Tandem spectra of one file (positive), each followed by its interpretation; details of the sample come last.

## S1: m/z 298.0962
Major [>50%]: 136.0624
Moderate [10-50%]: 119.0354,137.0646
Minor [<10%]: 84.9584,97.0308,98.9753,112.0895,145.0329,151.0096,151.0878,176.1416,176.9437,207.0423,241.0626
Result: C11H16N5O3S+; most likely C11H15N5O3S as [M+H]+. No structure assigned. (p = 0.90). It comes off at 2.7 min.
Possible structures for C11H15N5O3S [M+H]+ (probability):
5'-methylthioadenosine, CSCC1OC(n2cnc3c(N)ncnc32)C(O)C1O (0.28)
not listed (0.72)

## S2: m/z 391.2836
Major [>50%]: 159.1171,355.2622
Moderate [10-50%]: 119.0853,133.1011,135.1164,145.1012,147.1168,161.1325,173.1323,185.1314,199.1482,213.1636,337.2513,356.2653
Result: C24H39O4+; most likely C24H38O4 as [M+H]+. No structure assigned. (p = 0.81). It comes off at 5.1 min.
Possible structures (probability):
CC(CCC(=O)O)C1CCC2C3CC(=O)C4CC(O)CCC4(C)C3CCC12C as [M+H]+ (0.16)
3beta,7beta-Dihydroxychol-5-en-24-oic Acid, CC(CCC(=O)O)C1CCC2C3C(O)C=C4CC(O)CCC4(C)C3CCC12C as [M+H]+ (0.06)
Muricholic acid, CC(CCC(=O)O)C1CCC2C3C(O)C(O)C4CC(O)CCC4(C)C3CCC12C as [M+H-H2O]+ (0.04)
12alpha-hydroxy-3-oxo-5beta-cholan-24-oate, CC(CCC(=O)O)C1CCC2C3CCC4CC(=O)CCC4(C)C3CC(O)C12C as [M+H]+ (0.04)
not listed (0.70)

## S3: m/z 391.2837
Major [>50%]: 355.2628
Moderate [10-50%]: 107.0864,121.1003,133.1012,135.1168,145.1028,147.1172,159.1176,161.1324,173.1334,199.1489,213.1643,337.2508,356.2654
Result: C24H39O4+; most likely C24H38O4 as [M+H]+. No structure assigned. (p = 0.80). It comes off at 5.1 min.
Possible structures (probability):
CC(CCC(=O)O)C1CCC2C3CC(=O)C4CC(O)CCC4(C)C3CCC12C as [M+H]+ (0.16)
3beta,7beta-Dihydroxychol-5-en-24-oic Acid, CC(CCC(=O)O)C1CCC2C3C(O)C=C4CC(O)CCC4(C)C3CCC12C as [M+H]+ (0.06)
Muricholic acid, CC(CCC(=O)O)C1CCC2C3C(O)C(O)C4CC(O)CCC4(C)C3CCC12C as [M+H-H2O]+ (0.04)
12alpha-hydroxy-3-oxo-5beta-cholan-24-oate, CC(CCC(=O)O)C1CCC2C3CCC4CC(=O)CCC4(C)C3CC(O)C12C as [M+H]+ (0.04)
not listed (0.70)

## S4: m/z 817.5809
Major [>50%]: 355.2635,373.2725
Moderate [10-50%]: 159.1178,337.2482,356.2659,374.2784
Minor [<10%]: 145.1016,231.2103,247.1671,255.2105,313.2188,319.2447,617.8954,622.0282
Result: Peaks explained: 373.2725 C24H37O3+, 355.2635 C24H35O2+, 255.2105 C19H27+, 231.2103 C17H27+, 145.1016 C11H13+. The ion is C48H81O10+. (p = 1.00). It comes off at 5.1 min.
Possible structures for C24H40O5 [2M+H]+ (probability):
cholic acid, CC(CCC(=O)O)C1CCC2C3C(O)CC4CC(O)CCC4(C)C3CC(O)C12C (0.30)
not listed (0.70)

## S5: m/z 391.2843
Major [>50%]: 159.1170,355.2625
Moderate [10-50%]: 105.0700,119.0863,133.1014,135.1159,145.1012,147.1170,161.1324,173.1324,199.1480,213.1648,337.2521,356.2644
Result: C24H39O4+; most likely C24H38O4 as [M+H]+. No structure assigned. (p = 0.81). It comes off at 5.2 min.
Possible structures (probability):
CC(CCC(=O)O)C1CCC2C3CC(=O)C4CC(O)CCC4(C)C3CCC12C as [M+H]+ (0.16)
3beta,7beta-Dihydroxychol-5-en-24-oic Acid, CC(CCC(=O)O)C1CCC2C3C(O)C=C4CC(O)CCC4(C)C3CCC12C as [M+H]+ (0.06)
Muricholic acid, CC(CCC(=O)O)C1CCC2C3C(O)C(O)C4CC(O)CCC4(C)C3CCC12C as [M+H-H2O]+ (0.04)
12alpha-hydroxy-3-oxo-5beta-cholan-24-oate, CC(CCC(=O)O)C1CCC2C3CCC4CC(=O)CCC4(C)C3CC(O)C12C as [M+H]+ (0.04)
not listed (0.70)

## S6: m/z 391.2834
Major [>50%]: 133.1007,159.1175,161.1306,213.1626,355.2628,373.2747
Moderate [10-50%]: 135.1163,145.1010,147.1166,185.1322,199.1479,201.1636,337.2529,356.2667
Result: C24H39O4+; most likely C24H38O4 as [M+H]+. No structure assigned. (p = 0.78). It comes off at 5.8 min.
Possible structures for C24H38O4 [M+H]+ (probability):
CC(CCC(=O)O)C1CCC2C3CC(=O)C4CC(O)CCC4(C)C3CCC12C (0.09)
3beta,7beta-Dihydroxychol-5-en-24-oic Acid, CC(CCC(=O)O)C1CCC2C3C(O)C=C4CC(O)CCC4(C)C3CCC12C (0.05)
not listed (0.86)

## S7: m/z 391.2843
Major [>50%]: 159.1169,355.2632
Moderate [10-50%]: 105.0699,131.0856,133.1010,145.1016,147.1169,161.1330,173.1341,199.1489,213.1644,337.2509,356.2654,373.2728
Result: C24H39O4+; most likely C24H38O4 as [M+H]+. No structure assigned. Likely class: Steroids and steroid derivatives. (p = 0.80). It comes off at 5.8 min.
Possible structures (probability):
CC(CCC(=O)O)C1CCC2C3CC(=O)C4CC(O)CCC4(C)C3CCC12C as [M+H]+ (0.16)
3beta,7beta-Dihydroxychol-5-en-24-oic Acid, CC(CCC(=O)O)C1CCC2C3C(O)C=C4CC(O)CCC4(C)C3CCC12C as [M+H]+ (0.06)
Muricholic acid, CC(CCC(=O)O)C1CCC2C3C(O)C(O)C4CC(O)CCC4(C)C3CCC12C as [M+H-H2O]+ (0.04)
12alpha-hydroxy-3-oxo-5beta-cholan-24-oate, CC(CCC(=O)O)C1CCC2C3CCC4CC(=O)CCC4(C)C3CC(O)C12C as [M+H]+ (0.04)
not listed (0.70)

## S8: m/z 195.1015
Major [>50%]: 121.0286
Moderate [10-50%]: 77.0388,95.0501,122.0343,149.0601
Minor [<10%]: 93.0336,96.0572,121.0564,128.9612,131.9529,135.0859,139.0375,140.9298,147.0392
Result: Main product ions: 121.0286 C7H5O2+, 95.0501 C6H7O+. The ion is C11H15O3+. (p = 1.00). It comes off at 6.1 min.
Possible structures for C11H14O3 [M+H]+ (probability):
Butyl paraben, CCCCOC(=O)c1ccc(O)cc1 (0.11)
Isobutyl 4-hydroxybenzoate, CC(C)COC(=O)c1ccc(O)cc1 (0.08)
butyl 6-oxocyclohexa-2,4-diene-1-carboxylate, CCCCOC(=O)C1C=CC=CC1=O (0.05)
not listed (0.76)

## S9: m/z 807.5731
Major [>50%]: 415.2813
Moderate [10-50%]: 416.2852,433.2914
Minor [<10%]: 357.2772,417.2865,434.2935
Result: Assigned ions: 433.2914 C24H42NaO5+, 415.2813 C24H40NaO4+. The ion is C48H80NaO8+. (p = 0.97). It comes off at 6.3 min.

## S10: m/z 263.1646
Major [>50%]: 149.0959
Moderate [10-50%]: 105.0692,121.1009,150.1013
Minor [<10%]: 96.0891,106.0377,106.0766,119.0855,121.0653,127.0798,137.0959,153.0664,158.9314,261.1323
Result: The ion is C16H23O3+. (p = 0.95). It comes off at 6.4 min.
Possible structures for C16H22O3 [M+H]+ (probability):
CC(=CCc1c(O)cc(C)c(C)c1C)CCC(=O)O (0.21)
not listed (0.79)

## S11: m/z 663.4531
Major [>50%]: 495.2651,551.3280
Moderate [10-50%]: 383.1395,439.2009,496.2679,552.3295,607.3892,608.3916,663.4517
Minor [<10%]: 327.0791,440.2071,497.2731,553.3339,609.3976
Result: Neutral formula C42H63O4P ([M+H]+); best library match Tris(2,4-di-tert-butylphenyl)phosphate, SMILES CC(C)(C)c1ccc(OP(=O)(Oc2ccc(C(C)(C)C)cc2C(C)(C)C)Oc2ccc(C(C)(C)C)cc2C(C)(C)C)c(C(C)(C)C)c1. It comes off at 9.7 min.

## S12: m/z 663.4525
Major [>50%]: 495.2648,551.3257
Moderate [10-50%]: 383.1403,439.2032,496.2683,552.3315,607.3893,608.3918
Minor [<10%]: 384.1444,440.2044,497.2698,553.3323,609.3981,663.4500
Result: Neutral formula C42H63O4P ([M+H]+); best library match Tris(2,4-di-tert-butylphenyl)phosphate, SMILES CC(C)(C)c1ccc(OP(=O)(Oc2ccc(C(C)(C)C)cc2C(C)(C)C)Oc2ccc(C(C)(C)C)cc2C(C)(C)C)c(C(C)(C)C)c1. It comes off at 9.8 min.

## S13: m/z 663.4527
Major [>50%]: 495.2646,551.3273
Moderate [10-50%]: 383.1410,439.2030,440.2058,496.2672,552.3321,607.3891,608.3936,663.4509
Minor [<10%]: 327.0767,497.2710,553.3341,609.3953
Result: [M+H]+, C42H63O4P, O(c1ccc(C(C)(C)C)cc1C(C)(C)C)P(=O)(Oc1ccc(C(C)(C)C)cc1C(C)(C)C)Oc1ccc(C(C)(C)C)cc1C(C)(C)C, Tris(2,4-di-tert-butylphenyl)phosphate [level 2]. It comes off at 9.8 min.

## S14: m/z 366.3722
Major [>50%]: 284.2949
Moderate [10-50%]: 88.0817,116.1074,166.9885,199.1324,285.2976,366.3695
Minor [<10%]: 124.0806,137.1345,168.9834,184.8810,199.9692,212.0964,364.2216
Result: The ion is C24H48NO+. (p = 0.92). It comes off at 10.1 min.

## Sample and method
Organism or sample type: Rattus norvegicus
MS platform: maXis
Material: feces
Method: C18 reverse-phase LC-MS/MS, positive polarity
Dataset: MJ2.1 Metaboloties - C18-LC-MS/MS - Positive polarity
